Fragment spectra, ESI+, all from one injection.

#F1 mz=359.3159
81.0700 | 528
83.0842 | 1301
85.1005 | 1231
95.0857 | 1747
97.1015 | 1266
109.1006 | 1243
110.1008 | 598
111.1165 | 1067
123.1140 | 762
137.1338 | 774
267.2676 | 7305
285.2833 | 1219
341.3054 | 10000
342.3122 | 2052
The ion is C21H43O4+. Class: Glycerolipids. Eluted at 10.4 min.
Peak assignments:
m/z 81.0700 C6H9+
m/z 83.0842 C6H11+
m/z 85.1005 C6H13+
m/z 95.0857 C7H11+
m/z 97.1015 C7H13+
m/z 109.1006 C8H13+
m/z 111.1165 C8H15+
m/z 137.1338 C10H17+
m/z 267.2676 C18H35O+ (C3H8O3 lost)
m/z 341.3054 C21H41O3+ (H2O lost)

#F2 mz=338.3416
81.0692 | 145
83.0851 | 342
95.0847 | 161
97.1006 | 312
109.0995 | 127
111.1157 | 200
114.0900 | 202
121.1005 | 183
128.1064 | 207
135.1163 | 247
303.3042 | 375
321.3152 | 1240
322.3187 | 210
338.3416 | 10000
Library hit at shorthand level: FA 22:1 amide | C22H43NO | [M+H]+. Belongs to fatty acid amide. Eluted at 11.4 min.
Peak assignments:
m/z 81.0692 C6H9+
m/z 83.0851 C6H11+
m/z 95.0847 C7H11+
m/z 97.1006 C7H13+
m/z 111.1157 C8H15+
m/z 114.0900 C6H12NO+
m/z 121.1005 C9H13+
m/z 128.1064 C7H14NO+
m/z 135.1163 C10H15+
m/z 303.3042 C22H39+ (H2O + NH3 lost)
m/z 321.3152 C22H41O+ (NH3 lost)
m/z 338.3416 C22H44NO+ (precursor)

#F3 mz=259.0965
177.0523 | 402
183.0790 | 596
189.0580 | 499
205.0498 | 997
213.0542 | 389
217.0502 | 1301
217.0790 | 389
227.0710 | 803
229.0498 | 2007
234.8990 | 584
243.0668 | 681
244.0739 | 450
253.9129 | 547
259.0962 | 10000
The ion is C15H15O4+. Eluted at 11.2 min.
Chance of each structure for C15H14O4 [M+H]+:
Ptaeroxylin, CC1=CCc2c(cc3oc(C)cc(=O)c3c2O)OC1 0.04
CC1=CCc2c(cc(O)c3c(=O)cc(C)oc23)OC1 0.04
Alloxanthoxyletin, COc1cc2oc(=O)ccc2c2c1C=CC(C)(C)O2 0.03
other 0.89
Peak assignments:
m/z 183.0790 C13H11O+ (C2H4O3 lost)
m/z 205.0498 C11H9O4+ (C4H6 lost)
m/z 213.0542 C13H9O3+ (C2H6O lost)
m/z 217.0502 C12H9O4+ (C3H6 lost)
m/z 227.0710 C14H11O3+ (CH4O lost)
m/z 229.0498 C13H9O4+ (C2H6 lost)
m/z 243.0668 C14H11O4+ (CH4 lost)
m/z 259.0962 C15H15O4+ (precursor)

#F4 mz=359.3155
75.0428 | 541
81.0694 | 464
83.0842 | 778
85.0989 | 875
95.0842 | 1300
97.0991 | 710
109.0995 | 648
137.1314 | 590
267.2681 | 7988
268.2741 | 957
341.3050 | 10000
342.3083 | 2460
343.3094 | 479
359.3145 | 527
The ion is C21H43O4+. Class: Glycerolipids. Eluted at 10.4 min.
Peak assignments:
m/z 75.0428 C3H7O2+
m/z 81.0694 C6H9+
m/z 83.0842 C6H11+
m/z 95.0842 C7H11+
m/z 137.1314 C10H17+
m/z 267.2681 C18H35O+ (C3H8O3 lost)
m/z 341.3050 C21H41O3+ (H2O lost)
m/z 359.3145 C21H43O4+ (precursor)

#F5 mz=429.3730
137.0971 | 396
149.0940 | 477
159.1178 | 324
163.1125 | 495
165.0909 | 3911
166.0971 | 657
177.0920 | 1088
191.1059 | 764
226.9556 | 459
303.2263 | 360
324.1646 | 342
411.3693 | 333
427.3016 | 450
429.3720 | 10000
The ion is C29H49O2+. Eluted at 12.6 min.
Peak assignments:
m/z 137.0971 C9H13O+
m/z 159.1178 C12H15+
m/z 163.1125 C11H15O+
m/z 165.0909 C10H13O2+
m/z 177.0920 C11H13O2+
m/z 191.1059 C12H15O2+

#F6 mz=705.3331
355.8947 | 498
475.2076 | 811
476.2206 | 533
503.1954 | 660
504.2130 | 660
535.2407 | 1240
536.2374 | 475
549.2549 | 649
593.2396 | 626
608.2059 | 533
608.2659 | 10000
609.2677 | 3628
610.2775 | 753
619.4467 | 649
No confident match or formula. Eluted at 9.1 min.

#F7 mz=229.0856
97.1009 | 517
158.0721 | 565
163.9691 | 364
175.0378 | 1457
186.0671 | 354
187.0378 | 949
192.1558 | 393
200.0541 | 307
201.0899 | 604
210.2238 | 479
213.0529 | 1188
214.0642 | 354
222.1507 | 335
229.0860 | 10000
The ion is C14H13O3+. Eluted at 9.5 min.
Chance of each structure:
Seselin, CC1(C)C=Cc2c(ccc3ccc(=O)oc23)O1 as [M+H]+ 0.19
Marmesin, CC(C)(O)C1Cc2cc3ccc(=O)oc3cc2O1 as [M+H-H2O]+ 0.11
4,8-dimethyldibenzofuran-2,7-diol, Cc1cc2c(cc1O)oc1c(C)cc(O)cc12 as [M+H]+ 0.06
other 0.64
Peak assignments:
m/z 175.0378 C10H7O3+ (C4H6 lost)
m/z 187.0378 C11H7O3+ (C3H6 lost)
m/z 201.0899 C13H13O2+ (CO lost)
m/z 213.0529 C13H9O3+ (CH4 lost)
m/z 229.0860 C14H13O3+ (precursor)

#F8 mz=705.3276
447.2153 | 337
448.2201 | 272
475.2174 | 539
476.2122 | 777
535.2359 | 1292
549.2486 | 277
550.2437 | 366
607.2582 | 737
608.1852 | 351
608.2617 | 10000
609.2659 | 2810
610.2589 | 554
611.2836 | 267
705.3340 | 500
Unknown. Eluted at 9.4 min.

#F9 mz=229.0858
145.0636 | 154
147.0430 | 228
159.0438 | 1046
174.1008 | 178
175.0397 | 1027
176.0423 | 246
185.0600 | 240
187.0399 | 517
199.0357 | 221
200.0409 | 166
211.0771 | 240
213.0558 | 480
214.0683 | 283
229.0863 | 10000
The ion is C14H13O3+. Eluted at 7.7 min.
Chance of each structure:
Marmesin, CC(C)(O)C1Cc2cc3ccc(=O)oc3cc2O1 as [M+H-H2O]+ 0.07
angenomalin, C=C(C)C1Cc2c(ccc3ccc(=O)oc23)O1 as [M+H]+ 0.05
other 0.88
Peak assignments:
m/z 145.0636 C10H9O+ (C4H4O2 lost)
m/z 147.0430 C9H7O2+ (C5H6O lost)
m/z 159.0438 C10H7O2+ (C4H6O lost)
m/z 175.0397 C10H7O3+ (C4H6 lost)
m/z 185.0600 C12H9O2+ (C2H4O lost)
m/z 187.0399 C11H7O3+ (C3H6 lost)
m/z 211.0771 C14H11O2+ (H2O lost)
m/z 213.0558 C13H9O3+ (CH4 lost)
m/z 229.0863 C14H13O3+ (precursor)

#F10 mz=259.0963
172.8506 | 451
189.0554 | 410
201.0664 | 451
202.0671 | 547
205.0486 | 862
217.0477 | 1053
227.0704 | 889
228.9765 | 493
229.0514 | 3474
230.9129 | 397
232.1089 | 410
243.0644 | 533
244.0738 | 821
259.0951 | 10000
The ion is C15H15O4+. Class: Coumarins and derivatives. Eluted at 10.2 min.
Chance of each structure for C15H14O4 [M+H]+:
5-Methoxyseselin, COc1cc2c(c3oc(=O)ccc13)C=CC(C)(C)O2 0.09
Ptaeroxylin, CC1=CCc2c(cc3oc(C)cc(=O)c3c2O)OC1 0.04
Xanthoxyletin, COc1c2c(cc3oc(=O)ccc13)OC(C)(C)C=C2 0.04
Alloxanthoxyletin, COc1cc2oc(=O)ccc2c2c1C=CC(C)(C)O2 0.04
other 0.79
Peak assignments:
m/z 189.0554 C11H9O3+ (C4H6O lost)
m/z 205.0486 C11H9O4+ (C4H6 lost)
m/z 217.0477 C12H9O4+ (C3H6 lost)
m/z 227.0704 C14H11O3+ (CH4O lost)
m/z 229.0514 C13H9O4+ (C2H6 lost)
m/z 243.0644 C14H11O4+ (CH4 lost)
m/z 259.0951 C15H15O4+ (precursor)

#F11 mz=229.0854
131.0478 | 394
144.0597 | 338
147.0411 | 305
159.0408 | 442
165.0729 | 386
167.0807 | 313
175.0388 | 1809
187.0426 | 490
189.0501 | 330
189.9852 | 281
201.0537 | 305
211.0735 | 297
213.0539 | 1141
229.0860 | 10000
The ion is C14H13O3+. Class: Coumarins and derivatives. Eluted at 7.6 min.
Chance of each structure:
Marmesin, CC(C)(O)C1Cc2cc3ccc(=O)oc3cc2O1 as [M+H-H2O]+ 0.25
angenomalin, C=C(C)C1Cc2c(ccc3ccc(=O)oc23)O1 as [M+H]+ 0.16
2-prop-1-en-2-yl-2,3-dihydrofuro[2,3-g]chromen-6-one, C=C(C)C1Cc2cc3oc(=O)ccc3cc2O1 as [M+H]+ 0.16
other 0.43
Peak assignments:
m/z 131.0478 C9H7O+ (C5H6O2 lost)
m/z 175.0388 C10H7O3+ (C4H6 lost)
m/z 201.0537 C12H9O3+ (C2H4 lost)
m/z 211.0735 C14H11O2+ (H2O lost)
m/z 213.0539 C13H9O3+ (CH4 lost)
m/z 229.0860 C14H13O3+ (precursor)

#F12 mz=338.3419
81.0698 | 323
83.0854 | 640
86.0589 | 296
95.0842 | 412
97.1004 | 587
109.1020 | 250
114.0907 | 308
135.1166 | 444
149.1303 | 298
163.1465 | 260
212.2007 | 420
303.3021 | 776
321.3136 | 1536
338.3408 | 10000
Ion C22H44NO+, likely [M+H]+ of C22H43NO; structure open. Class: Fatty Acyls. Eluted at 11.3 min.
Peak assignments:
m/z 81.0698 C6H9+
m/z 83.0854 C6H11+
m/z 86.0589 C4H8NO+
m/z 95.0842 C7H11+
m/z 97.1004 C7H13+
m/z 109.1020 C8H13+
m/z 114.0907 C6H12NO+
m/z 135.1166 C10H15+
m/z 163.1465 C12H19+ (C10H25NO lost)
m/z 212.2007 C13H26NO+ (C9H18 lost)
m/z 303.3021 C22H39+ (H2O + NH3 lost)
m/z 321.3136 C22H41O+ (NH3 lost)
m/z 338.3408 C22H44NO+ (precursor)

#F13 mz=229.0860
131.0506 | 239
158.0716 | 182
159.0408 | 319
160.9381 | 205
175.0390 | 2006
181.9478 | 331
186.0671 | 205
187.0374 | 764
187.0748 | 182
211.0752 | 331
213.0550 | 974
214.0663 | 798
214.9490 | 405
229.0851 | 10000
The ion is C14H13O3+. Eluted at 7.6 min.
Chance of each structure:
Seselin, CC1(C)C=Cc2c(ccc3ccc(=O)oc23)O1 as [M+H]+ 0.24
Marmesin, CC(C)(O)C1Cc2cc3ccc(=O)oc3cc2O1 as [M+H-H2O]+ 0.13
2,2-dimethylpyrano[2,3-b]chromen-5-one, CC1(C)C=Cc2c(oc3ccccc3c2=O)O1 as [M+H]+ 0.06
other 0.57
Peak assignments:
m/z 175.0390 C10H7O3+ (C4H6 lost)
m/z 187.0374 C11H7O3+ (C3H6 lost)
m/z 187.0748 C12H11O2+ (C2H2O lost)
m/z 211.0752 C14H11O2+ (H2O lost)
m/z 213.0550 C13H9O3+ (CH4 lost)
m/z 229.0851 C14H13O3+ (precursor)

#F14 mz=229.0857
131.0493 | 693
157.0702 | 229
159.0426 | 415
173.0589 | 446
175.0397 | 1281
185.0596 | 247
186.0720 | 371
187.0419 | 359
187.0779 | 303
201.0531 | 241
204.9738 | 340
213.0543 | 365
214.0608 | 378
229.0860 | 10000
The ion is C14H13O3+. Class: Coumarins and derivatives. Eluted at 7.9 min.
Chance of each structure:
2-prop-1-en-2-yl-2,3-dihydrofuro[2,3-g]chromen-6-one, C=C(C)C1Cc2cc3oc(=O)ccc3cc2O1 as [M+H]+ 0.04
angenomalin, C=C(C)C1Cc2c(ccc3ccc(=O)oc23)O1 as [M+H]+ 0.04
Marmesin, CC(C)(O)C1Cc2cc3ccc(=O)oc3cc2O1 as [M+H-H2O]+ 0.03
other 0.89
Peak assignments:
m/z 131.0493 C9H7O+ (C5H6O2 lost)
m/z 159.0426 C10H7O2+ (C4H6O lost)
m/z 173.0589 C11H9O2+ (C3H4O lost)
m/z 175.0397 C10H7O3+ (C4H6 lost)
m/z 185.0596 C12H9O2+ (C2H4O lost)
m/z 201.0531 C12H9O3+ (C2H4 lost)
m/z 213.0543 C13H9O3+ (CH4 lost)
m/z 229.0860 C14H13O3+ (precursor)

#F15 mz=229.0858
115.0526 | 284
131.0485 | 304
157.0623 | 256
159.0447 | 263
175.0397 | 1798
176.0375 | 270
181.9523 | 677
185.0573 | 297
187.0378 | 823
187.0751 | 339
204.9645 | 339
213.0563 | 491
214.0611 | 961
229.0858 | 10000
The ion is C14H13O3+. Eluted at 7.7 min.
Chance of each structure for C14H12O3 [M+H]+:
Seselin, CC1(C)C=Cc2c(ccc3ccc(=O)oc23)O1 0.24
angenomalin, C=C(C)C1Cc2c(ccc3ccc(=O)oc23)O1 0.15
2-prop-1-en-2-yl-2,3-dihydrofuro[2,3-g]chromen-6-one, C=C(C)C1Cc2cc3oc(=O)ccc3cc2O1 0.11
other 0.50
Peak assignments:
m/z 131.0485 C9H7O+ (C5H6O2 lost)
m/z 159.0447 C10H7O2+ (C4H6O lost)
m/z 175.0397 C10H7O3+ (C4H6 lost)
m/z 187.0378 C11H7O3+ (C3H6 lost)
m/z 187.0751 C12H11O2+ (C2H2O lost)
m/z 213.0563 C13H9O3+ (CH4 lost)
m/z 229.0858 C14H13O3+ (precursor)

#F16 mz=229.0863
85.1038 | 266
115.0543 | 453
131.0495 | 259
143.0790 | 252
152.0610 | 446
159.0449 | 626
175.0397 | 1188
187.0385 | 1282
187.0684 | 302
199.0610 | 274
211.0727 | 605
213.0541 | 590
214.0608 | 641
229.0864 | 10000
The ion is C14H13O3+. Eluted at 8.0 min.
Chance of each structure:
Seselin, CC1(C)C=Cc2c(ccc3ccc(=O)oc23)O1 as [M+H]+ 0.20
Marmesin, CC(C)(O)C1Cc2cc3ccc(=O)oc3cc2O1 as [M+H-H2O]+ 0.07
2-prop-1-en-2-yl-2,3-dihydrofuro[2,3-g]chromen-6-one, C=C(C)C1Cc2cc3oc(=O)ccc3cc2O1 as [M+H]+ 0.05
other 0.68
Peak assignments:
m/z 115.0543 C9H7+ (C5H6O3 lost)
m/z 131.0495 C9H7O+ (C5H6O2 lost)
m/z 159.0449 C10H7O2+ (C4H6O lost)
m/z 175.0397 C10H7O3+ (C4H6 lost)
m/z 187.0385 C11H7O3+ (C3H6 lost)
m/z 213.0541 C13H9O3+ (CH4 lost)
m/z 229.0864 C14H13O3+ (precursor)

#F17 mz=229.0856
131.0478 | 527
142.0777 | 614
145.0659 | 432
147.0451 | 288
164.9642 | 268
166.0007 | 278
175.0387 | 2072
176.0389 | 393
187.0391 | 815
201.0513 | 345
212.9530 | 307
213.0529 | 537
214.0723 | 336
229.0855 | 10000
The ion is C14H13O3+. Class: Coumarins and derivatives. Eluted at 8.5 min.
Peak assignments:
m/z 131.0478 C9H7O+ (C5H6O2 lost)
m/z 145.0659 C10H9O+ (C4H4O2 lost)
m/z 147.0451 C9H7O2+ (C5H6O lost)
m/z 175.0387 C10H7O3+ (C4H6 lost)
m/z 187.0391 C11H7O3+ (C3H6 lost)
m/z 213.0529 C13H9O3+ (CH4 lost)
m/z 229.0855 C14H13O3+ (precursor)

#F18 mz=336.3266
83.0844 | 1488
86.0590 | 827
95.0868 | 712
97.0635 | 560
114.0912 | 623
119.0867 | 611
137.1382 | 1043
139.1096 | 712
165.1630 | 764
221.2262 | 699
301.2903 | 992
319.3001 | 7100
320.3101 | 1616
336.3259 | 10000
Best ion formula, uncertain: C22H42NO+. Eluted at 10.7 min.
Peak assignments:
m/z 83.0844 C6H11+
m/z 86.0590 C4H8NO+
m/z 95.0868 C7H11+
m/z 97.0635 C6H9O+
m/z 114.0912 C6H12NO+
m/z 119.0867 C9H11+
m/z 165.1630 C12H21+ (C10H21NO lost)
m/z 221.2262 C16H29+ (C6H13NO lost)
m/z 301.2903 C22H37+ (H2O + NH3 lost)
m/z 319.3001 C22H39O+ (NH3 lost)
m/z 336.3259 C22H42NO+ (precursor)

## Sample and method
Species: Citrus sinensis
Mass spectrometer: maXis 4G
Preparation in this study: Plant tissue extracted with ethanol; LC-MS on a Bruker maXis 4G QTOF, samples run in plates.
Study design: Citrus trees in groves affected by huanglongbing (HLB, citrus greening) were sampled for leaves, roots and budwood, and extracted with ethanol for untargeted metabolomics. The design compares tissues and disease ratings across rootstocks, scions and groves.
Hlb disease rating: 5
Material: Leaf
Genotype: rootstock: Swingle
Health: Sick
Strain: Valencia
Data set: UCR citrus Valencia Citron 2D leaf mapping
